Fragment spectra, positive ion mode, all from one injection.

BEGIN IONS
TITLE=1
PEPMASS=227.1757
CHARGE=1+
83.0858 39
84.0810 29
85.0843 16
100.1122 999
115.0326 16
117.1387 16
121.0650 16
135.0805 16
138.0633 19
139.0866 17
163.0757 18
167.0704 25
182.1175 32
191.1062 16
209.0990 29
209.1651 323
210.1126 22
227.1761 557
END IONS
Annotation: Composition C12H23N2O2+; not identified further. Observed at 3.1 min.
Peaks: 227.1761: precursor; 209.1651: C12H21N2O+ loss of H2O; 100.1122: C6H14N+

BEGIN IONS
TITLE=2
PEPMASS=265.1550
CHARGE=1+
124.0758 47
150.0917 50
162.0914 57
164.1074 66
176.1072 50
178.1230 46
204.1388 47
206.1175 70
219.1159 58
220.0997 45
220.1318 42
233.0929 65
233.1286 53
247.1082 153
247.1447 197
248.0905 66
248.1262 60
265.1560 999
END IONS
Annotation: Composition C14H21N2O3+; not identified further. Observed at 3.1 min.
Peaks: 265.1560: precursor; 247.1447: C14H19N2O2+ loss of H2O; 233.1286: C13H17N2O2+ loss of CH4O; 206.1175: C12H16NO2+ loss of C2H5NO; 204.1388: C13H18NO+ loss of CH3NO2; 178.1230: C11H16NO+ loss of C3H5NO2; 176.1072: C11H14NO+ loss of C3H7NO2; 164.1074: C10H14NO+; 162.0914: C10H12NO+; 150.0917: C9H12NO+; 124.0758: C7H10NO+

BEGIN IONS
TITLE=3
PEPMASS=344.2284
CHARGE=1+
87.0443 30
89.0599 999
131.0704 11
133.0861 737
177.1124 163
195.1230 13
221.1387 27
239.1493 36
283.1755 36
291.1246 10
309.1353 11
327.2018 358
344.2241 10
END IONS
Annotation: [M+NH4]+ of C14H30O8: heptaethylene glycol, OCCOCCOCCOCCOCCOCCOCCO. Likely class: Organooxygen compounds. Observed at 3.1 min.
Peaks: 327.2018: C14H31O8+ loss of NH3; 177.1124: C8H17O4+; 133.0861: C6H13O3+; 89.0599: C4H9O2+
Possible structures for C14H30O8 [M+NH4]+ (probability): heptaethylene glycol, OCCOCCOCCOCCOCCOCCOCCO (0.96); something else (0.04)

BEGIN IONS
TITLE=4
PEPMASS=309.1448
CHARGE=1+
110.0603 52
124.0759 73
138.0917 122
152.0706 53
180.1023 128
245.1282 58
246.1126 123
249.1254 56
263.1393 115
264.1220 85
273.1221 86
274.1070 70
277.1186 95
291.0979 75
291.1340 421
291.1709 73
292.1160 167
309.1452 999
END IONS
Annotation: Composition C15H21N2O5+; not identified further. Observed at 3.1 min.
Peaks: 309.1452: precursor; 291.1340: C15H19N2O4+ loss of H2O; 277.1186: C14H17N2O4+ loss of CH4O; 274.1070: C15H16NO4+ loss of H2O + NH3; 263.1393: C14H19N2O3+ loss of CH2O2; 246.1126: C14H16NO3+ loss of CH5NO2; 245.1282: C14H17N2O2+ loss of CH2O2 + H2O; 180.1023: C10H14NO2+; 152.0706: C8H10NO2+; 138.0917: C8H12NO+; 124.0759: C7H10NO+; 110.0603: C6H8NO+

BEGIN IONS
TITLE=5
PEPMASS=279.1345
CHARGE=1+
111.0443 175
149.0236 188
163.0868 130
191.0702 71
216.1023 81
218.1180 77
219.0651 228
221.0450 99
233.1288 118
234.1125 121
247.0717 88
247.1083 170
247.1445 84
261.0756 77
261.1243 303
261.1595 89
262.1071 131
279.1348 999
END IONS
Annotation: Best ion formula, uncertain: C14H19N2O4+. Observed at 3.1 min.
Peaks: 279.1348: precursor; 262.1071: C14H16NO4+ loss of NH3; 261.1243: C14H17N2O3+ loss of H2O; 247.1083: C13H15N2O3+ loss of CH4O; 234.1125: C13H16NO3+ loss of CH3NO; 233.1288: C13H17N2O2+ loss of CH2O2; 219.0651: C12H11O4+ loss of C2H8N2; 218.1180: C13H16NO2+ loss of CH3NO2; 216.1023: C13H14NO2+ loss of CH5NO2; 191.0702: C11H11O3+ loss of C3H8N2O; 163.0868: C9H11N2O+; 149.0236: C8H5O3+; 111.0443: C6H7O2+

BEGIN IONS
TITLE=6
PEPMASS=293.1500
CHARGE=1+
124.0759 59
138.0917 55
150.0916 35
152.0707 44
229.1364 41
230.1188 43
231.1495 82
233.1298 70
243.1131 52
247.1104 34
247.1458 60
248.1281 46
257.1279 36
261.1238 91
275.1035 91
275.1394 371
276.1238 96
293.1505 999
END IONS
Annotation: Composition C15H21N2O4+; not identified further. Observed at 3.1 min.
Peaks: 293.1505: precursor; 276.1238: C15H18NO4+ loss of NH3; 275.1394: C15H19N2O3+ loss of H2O; 261.1238: C14H17N2O3+ loss of CH4O; 257.1279: C15H17N2O2+ loss of 2 H2O; 248.1281: C14H18NO3+ loss of CH3NO; 243.1131: C14H15N2O2+ loss of CH6O2; 231.1495: C14H19N2O+ loss of CH2O3; 230.1188: C14H16NO2+ loss of CH5NO2; 152.0707: C8H10NO2+; 150.0916: C9H12NO+; 138.0917: C8H12NO+; 124.0759: C7H10NO+

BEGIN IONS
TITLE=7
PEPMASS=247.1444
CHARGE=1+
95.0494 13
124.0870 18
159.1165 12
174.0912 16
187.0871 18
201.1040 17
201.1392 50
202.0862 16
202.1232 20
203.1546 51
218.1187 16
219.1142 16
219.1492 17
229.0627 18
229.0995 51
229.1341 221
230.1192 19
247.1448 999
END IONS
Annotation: Composition C14H19N2O2+; not identified further. Observed at 3.2 min.
Peaks: 247.1448: precursor; 229.1341: C14H17N2O+ loss of H2O; 219.1492: C13H19N2O+ loss of CO; 218.1187: C13H16NO2+ loss of CH3N; 203.1546: C13H19N2+ loss of CO2; 202.1232: C13H16NO+ loss of CH3NO; 202.0862: C12H12NO2+ loss of C2H7N; 201.1392: C13H17N2+ loss of CH2O2; 187.0871: C11H11N2O+ loss of C3H8O; 174.0912: C11H12NO+ loss of C3H7NO; 159.1165: C12H15+ loss of C2H4N2O2; 95.0494: C6H7O+

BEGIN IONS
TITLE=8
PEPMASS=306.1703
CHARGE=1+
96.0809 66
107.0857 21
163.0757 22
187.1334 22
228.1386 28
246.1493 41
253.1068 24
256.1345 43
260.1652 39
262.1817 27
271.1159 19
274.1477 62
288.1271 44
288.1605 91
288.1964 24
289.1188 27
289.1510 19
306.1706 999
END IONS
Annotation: Composition C17H24NO4+; not identified further. Observed at 3.2 min.
Peaks: 306.1706: precursor; 288.1605: C17H22NO3+ loss of H2O; 260.1652: C16H22NO2+ loss of CH2O2; 256.1345: C16H18NO2+ loss of CH6O2; 246.1493: C15H20NO2+ loss of C2H4O2; 228.1386: C15H18NO+ loss of C2H6O3; 187.1334: C10H19O3+; 163.0757: C10H11O2+; 107.0857: C8H11+; 96.0809: C6H10N+

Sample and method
Source given for the study: Ocean Environmental Samples
Instrument: Q Exactive
Method: Q Exactive
Dataset: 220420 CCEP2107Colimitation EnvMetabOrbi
Keywords: Ocean
Repository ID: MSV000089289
